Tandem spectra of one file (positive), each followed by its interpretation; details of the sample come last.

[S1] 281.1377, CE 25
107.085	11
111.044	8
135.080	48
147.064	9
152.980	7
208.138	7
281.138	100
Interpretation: Composition C15H21O5+; not identified further. Estimated probability 0.99. RT = 165 s.
Peak formulas, by exact mass: 107.085: C8H11+ | 111.044: C6H7O2+ | 135.080: C9H11O+ | 147.064: C6H11O4+ | 281.138: precursor
Chance of each structure for C15H22O6 [M+H-H2O]+: Cc1ccc(C2OC(CO)C(O)C(C(O)CO)O2)cc1C (0.10) | Cc1ccc(C2OCC(O)C(C(O)C(O)CO)O2)cc1C (0.05) | not listed (0.85)

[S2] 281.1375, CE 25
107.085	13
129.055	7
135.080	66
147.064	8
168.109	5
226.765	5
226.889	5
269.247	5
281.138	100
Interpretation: Composition C15H21O5+; not identified further. Estimated probability 0.99. RT = 169 s.
Peak formulas, by exact mass: 107.085: C8H11+ | 135.080: C9H11O+ | 147.064: C6H11O4+ | 281.138: precursor
Chance of each structure for C15H22O6 [M+H-H2O]+: Cc1ccc(C2OC(CO)C(O)C(C(O)CO)O2)cc1C (0.10) | Cc1ccc(C2OCC(O)C(C(O)C(O)CO)O2)cc1C (0.05) | not listed (0.85)

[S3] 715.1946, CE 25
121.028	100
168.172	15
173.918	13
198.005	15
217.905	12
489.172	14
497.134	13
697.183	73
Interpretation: Level 4: C32H34BrF3N8O3 | [M+H]+. RT = 950 s.
Peak formulas, by exact mass: 121.028: C7H5O2+ | 217.905: C3BrF3NO2+ | 697.183: C32H33BrF3N8O2+

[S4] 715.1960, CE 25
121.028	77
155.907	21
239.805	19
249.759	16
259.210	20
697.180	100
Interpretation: Level 4: C26H31FN8O15 | [M+H]+. RT = 1097 s.
Peak formulas, by exact mass: 697.180: C26H30FN8O14+

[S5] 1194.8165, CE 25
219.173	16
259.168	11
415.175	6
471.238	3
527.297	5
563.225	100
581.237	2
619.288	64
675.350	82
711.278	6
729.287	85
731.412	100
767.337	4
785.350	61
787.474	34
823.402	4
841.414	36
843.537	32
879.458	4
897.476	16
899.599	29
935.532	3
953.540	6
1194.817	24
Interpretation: C73H108O12, seen as [M+NH4]+; assigned to Antioxidant 1010, CC(C)(C)c1cc(CCC(=O)OCC(COC(=O)CCc2cc(C(C)(C)C)c(O)c(C(C)(C)C)c2)(COC(=O)CCc2cc(C(C)(C)C)c(O)c(C(C)(C)C)c2)COC(=O)CCc2cc(C(C)(C)C)c(O)c(C(C)(C)C)c2)cc(C(C)(C)C)c1O. Estimated probability 0.94. RT = 1117 s.
Peak formulas, by exact mass: 219.173: C15H23O+ (*Cc1cc(C(C)(C)C)c(O)c(C(C)(C)C)c1) | 259.168: C17H23O2+ | 675.350: C40H51O9+ | 729.287: C41H45O12+ | 731.412: C44H59O9+ | 785.350: C45H53O12+ | 787.474: C48H67O9+ | 841.414: C49H61O12+ | 843.537: C52H75O9+ | 897.476: C53H69O12+ | 899.599: C56H83O9+ | 1194.817: precursor

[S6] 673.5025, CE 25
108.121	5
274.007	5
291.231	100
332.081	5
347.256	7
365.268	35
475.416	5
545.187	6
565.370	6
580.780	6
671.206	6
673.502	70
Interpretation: Ion C41H69O7+, likely [M+H]+ of C41H68O7; structure open. Estimated probability 0.96. RT = 1139 s.
Peak formulas, by exact mass: 291.231: C19H31O2+ | 347.256: C22H35O3+ | 365.268: C22H37O4+ | 673.502: precursor
Chance of each structure for C41H68O7 [M+H]+: CCCCCc1cc(C)c(CCCCCCCCC(=O)OCC(CO)OC(=O)CCCCCCCCc2oc(CCCCC)cc2C)o1 (0.51) | CCCCCc1cc(C)c(CCCCCCCCC(=O)OCC(CO)OC(=O)CCCCCCCCCCc2oc(CCC)cc2C)o1 (0.16) | CCCCCc1cc(C)c(CCCCCCCCC(=O)OC(CO)COC(=O)CCCCCCCCCCc2oc(CCC)cc2C)o1 (0.03) | not listed (0.30)

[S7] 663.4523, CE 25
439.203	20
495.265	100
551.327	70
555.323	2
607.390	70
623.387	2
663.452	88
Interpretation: [M+H]+ of Tris(2,4-di-tert-butylphenyl)phosphate (C42H63O4P); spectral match. CC(C)(C)c1ccc(OP(=O)(Oc2ccc(C(C)(C)C)cc2C(C)(C)C)Oc2ccc(C(C)(C)C)cc2C(C)(C)C)c(C(C)(C)C)c1 Stereochemistry is not determined. RT = 1176 s.
Peak formulas, by exact mass: 551.327: C34H48O4P+ | 607.390: C38H56O4P+ | 663.452: precursor

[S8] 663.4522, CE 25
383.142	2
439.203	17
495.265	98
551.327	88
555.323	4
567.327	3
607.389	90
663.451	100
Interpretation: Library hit: Tris(2,4-di-tert-butylphenyl)phosphate; C42H63O4P; [M+H]+; CC(C)(C)c1ccc(OP(=O)(Oc2ccc(C(C)(C)C)cc2C(C)(C)C)Oc2ccc(C(C)(C)C)cc2C(C)(C)C)c(C(C)(C)C)c1. RT = 1207 s.
Peak formulas, by exact mass: 495.265: C30H40O4P+ | 551.327: C34H48O4P+ | 607.389: C38H56O4P+ | 663.451: precursor

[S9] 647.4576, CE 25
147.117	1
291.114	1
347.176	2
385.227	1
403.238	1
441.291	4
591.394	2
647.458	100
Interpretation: Ion C42H64O3P+, likely [M+H]+ of C42H63O3P; structure open. Likely class: Benzene and substituted derivatives. Estimated probability 0.96. RT = 1416 s.
Peak formulas, by exact mass: 147.117: C11H15+ | 291.114: C16H20O3P+ | 347.176: C20H28O3P+ | 403.238: C24H36O3P+ | 591.394: C38H56O3P+ | 647.458: precursor
Chance of each structure for C42H63O3P [M+H]+: Irgafos 168, CC(C)(C)c1ccc(OP(Oc2ccc(C(C)(C)C)cc2C(C)(C)C)Oc2ccc(C(C)(C)C)cc2C(C)(C)C)c(C(C)(C)C)c1 (0.42) | tris(3,5-ditert-butylphenyl) phosphite, CC(C)(C)c1cc(OP(Oc2cc(C(C)(C)C)cc(C(C)(C)C)c2)Oc2cc(C(C)(C)C)cc(C(C)(C)C)c2)cc(C(C)(C)C)c1 (0.03) | not listed (0.55)

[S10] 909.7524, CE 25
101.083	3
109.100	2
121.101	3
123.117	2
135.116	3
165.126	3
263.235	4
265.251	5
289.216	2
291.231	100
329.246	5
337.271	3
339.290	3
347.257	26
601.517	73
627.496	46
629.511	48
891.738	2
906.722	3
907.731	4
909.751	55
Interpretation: Ion C58H101O7+, likely [M+H]+ of C58H100O7; structure open. Estimated probability 0.94. RT = 1599 s.
Peak formulas, by exact mass: 265.251: C18H33O+ | 291.231: C19H31O2+ | 329.246: C22H33O2+ | 347.257: C22H35O3+ | 601.517: C39H69O4+ | 627.496: C40H67O5+ | 629.511: C40H69O5+ | 909.751: precursor
Chance of each structure for C58H100O7 [M+H]+: CCCCCC=CCC=CCCCCCCCC(=O)OC(COC(=O)CCCCCCCC=CCCCCCCCC)COC(=O)CCCCCCCCc1oc(CCCCC)cc1C (in silico) (0.17) | not listed (0.83)

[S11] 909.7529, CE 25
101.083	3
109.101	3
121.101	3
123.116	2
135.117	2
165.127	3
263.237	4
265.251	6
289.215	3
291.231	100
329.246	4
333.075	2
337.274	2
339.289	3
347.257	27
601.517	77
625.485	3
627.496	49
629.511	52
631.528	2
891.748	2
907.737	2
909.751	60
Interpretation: Ion C58H101O7+, likely [M+H]+ of C58H100O7; structure open. Estimated probability 0.94. RT = 1607 s.
Peak formulas, by exact mass: 265.251: C18H33O+ | 291.231: C19H31O2+ | 329.246: C22H33O2+ | 347.257: C22H35O3+ | 601.517: C39H69O4+ | 627.496: C40H67O5+ | 629.511: C40H69O5+ | 909.751: precursor
Chance of each structure for C58H100O7 [M+H]+: CCCCCC=CCC=CCCCCCCCC(=O)OC(COC(=O)CCCCCCCC=CCCCCCCCC)COC(=O)CCCCCCCCc1oc(CCCCC)cc1C (in silico) (0.17) | not listed (0.83)

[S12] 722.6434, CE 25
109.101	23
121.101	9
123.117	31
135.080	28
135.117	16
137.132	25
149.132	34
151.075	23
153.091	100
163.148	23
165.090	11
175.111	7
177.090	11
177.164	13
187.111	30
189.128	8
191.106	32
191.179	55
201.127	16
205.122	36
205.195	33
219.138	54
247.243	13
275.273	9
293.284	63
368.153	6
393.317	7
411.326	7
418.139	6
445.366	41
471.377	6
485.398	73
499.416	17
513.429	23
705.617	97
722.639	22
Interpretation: Ion C48H84NO3+, likely [M+NH4]+ of C48H80O3; structure open. Estimated probability 0.95. RT = 1628 s.
Peak formulas, by exact mass: 109.101: C8H13+ | 121.101: C9H13+ | 123.117: C9H15+ | 135.080: C9H11O+ | 135.117: C10H15+ | 137.132: C10H17+ | 149.132: C11H17+ | 151.075: C9H11O2+ | 153.091: C9H13O2+ | 163.148: C12H19+ | 165.090: C10H13O2+ | 175.111: C12H15O+ | 177.090: C11H13O2+ | 177.164: C13H21+ | 187.111: C13H15O+ | 191.106: C12H15O2+ | 191.179: C14H23+ | 201.127: C14H17O+ | 205.122: C13H17O2+ | 205.195: C15H25+ | 445.366: C29H49O3+ | 722.639: precursor

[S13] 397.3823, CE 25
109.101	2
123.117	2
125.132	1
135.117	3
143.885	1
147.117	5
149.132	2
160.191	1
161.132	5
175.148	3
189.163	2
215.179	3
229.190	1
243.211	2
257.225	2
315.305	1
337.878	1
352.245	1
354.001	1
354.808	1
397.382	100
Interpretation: Composition C29H49+; not identified further. Estimated probability 0.98. RT = 1657 s.
Peak formulas, by exact mass: 109.101: C8H13+ | 123.117: C9H15+ | 125.132: C9H17+ | 135.117: C10H15+ | 147.117: C11H15+ | 149.132: C11H17+ | 161.132: C12H17+ | 175.148: C13H19+ | 189.163: C14H21+ | 215.179: C16H23+ | 257.225: C19H29+ | 397.382: precursor

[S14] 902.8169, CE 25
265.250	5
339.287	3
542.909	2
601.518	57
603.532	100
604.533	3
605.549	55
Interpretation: Lipid: TG 54:3 (C57H104O6, [M+NH4]+). RT = 1675 s.
Peak formulas, by exact mass: 601.518: C39H69O4+ | 603.532: C39H71O4+ | 605.549: C39H73O4+

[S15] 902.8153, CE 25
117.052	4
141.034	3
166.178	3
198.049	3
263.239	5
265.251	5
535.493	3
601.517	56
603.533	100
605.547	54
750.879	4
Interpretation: Lipid: TG 54:3 (C57H104O6, [M+NH4]+). RT = 1679 s.
Peak formulas, by exact mass: 265.251: C18H33O+ | 601.517: C39H69O4+ | 603.533: C39H71O4+ | 605.547: C39H73O4+

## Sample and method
Organism or sample type: Hevea collina
MS platform: Thermo LTQ XL
Sample: material: latex; method: positive mode, reversed phase C18; species: H. collina; sample source: Latex; chromatography: Reversed phase; CERI L-column3 C18 Metal-Free column (100 x 2mm, 2µm)
Project: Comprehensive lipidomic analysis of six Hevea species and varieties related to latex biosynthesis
